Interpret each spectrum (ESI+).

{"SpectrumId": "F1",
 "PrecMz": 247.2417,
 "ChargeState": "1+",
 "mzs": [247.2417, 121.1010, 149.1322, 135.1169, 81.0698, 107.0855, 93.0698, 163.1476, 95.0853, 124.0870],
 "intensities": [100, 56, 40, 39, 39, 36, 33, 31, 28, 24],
 "ann": ["C18H31+ (precursor)", "C9H13+", "C11H17+ loss of C7H14", "C10H15+", "C6H9+", "C8H11+", "C7H9+", "C12H19+ loss of C6H12", "C7H11+", ""]}
Call: Ion formula C18H31+; adduct and structure open. Estimated probability 1.00. Observed at 7.0 min.

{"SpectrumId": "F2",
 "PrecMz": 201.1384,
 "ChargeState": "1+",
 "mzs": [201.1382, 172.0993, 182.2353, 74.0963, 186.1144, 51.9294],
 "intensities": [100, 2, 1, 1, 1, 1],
 "ann": ["C13H17N2+ (precursor)", "C11H12N2+•", "", "C4H12N+", "C12H14N2+•", ""]}
Call: Ion C13H17N2+, likely [M+H]+ of C13H16N2; structure open. Estimated probability 0.90. Observed at 8.9 min.
Candidates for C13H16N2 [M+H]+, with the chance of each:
  2-ethyl-1,3-dimethylquinolin-4(1H)-imine, CCc1c(C)c(=N)c2ccccc2n1C (0.05)
  3,6-dimethyl-2-propylquinoxaline, CCCc1nc2ccc(C)cc2nc1C (0.04)
  3-ethyl-1,6,8-trimethyl-2,7-naphthyridine, CCc1cc2cc(C)nc(C)c2c(C)n1 (0.04)
  not listed (0.87)

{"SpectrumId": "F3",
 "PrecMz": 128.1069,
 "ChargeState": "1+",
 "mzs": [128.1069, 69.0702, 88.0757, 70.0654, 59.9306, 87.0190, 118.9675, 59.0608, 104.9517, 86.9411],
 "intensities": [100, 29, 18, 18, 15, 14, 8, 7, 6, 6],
 "ann": ["C7H14NO+ (precursor)", "C5H9+ loss of C2H5NO", "C4H10NO+ loss of C3H4", "C4H8N+ loss of C3H6O", "", "", "", "", "", ""]}
Call: Ion formula C7H14NO+; adduct and structure open. Estimated probability 0.99. Observed at 9.1 min.
Candidates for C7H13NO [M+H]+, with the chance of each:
  1-acetylpiperidine, CC(=O)N1CCCCC1 (0.13)
  not listed (0.87)

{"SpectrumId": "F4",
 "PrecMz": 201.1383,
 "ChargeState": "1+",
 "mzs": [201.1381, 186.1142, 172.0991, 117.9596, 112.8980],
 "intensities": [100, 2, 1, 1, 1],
 "ann": ["C13H17N2+ (precursor)", "C12H14N2+•", "C11H12N2+•", "", ""]}
Call: Ion C13H17N2+, likely [M+H]+ of C13H16N2; structure open. Estimated probability 0.91. Observed at 9.2 min.
Candidates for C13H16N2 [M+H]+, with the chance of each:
  6-ethyl-1-propan-2-yl-2,7-naphthyridine, CCc1cc2ccnc(C(C)C)c2cn1 (0.30)
  3-ethyl-2,4-dimethyl-5-(1H-pyrrol-2-ylmethylidene)pyrrole, CCC1=C(C)C(=Cc2ccc[nH]2)N=C1C (0.03)
  not listed (0.67)

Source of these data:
Source: Rattus
MS platform: Q Exactive
Preparation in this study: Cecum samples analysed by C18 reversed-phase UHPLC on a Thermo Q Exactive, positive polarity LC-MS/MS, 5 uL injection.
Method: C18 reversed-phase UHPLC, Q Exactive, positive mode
Material: cecum
Dataset: SEED - Rat Cecum
Repository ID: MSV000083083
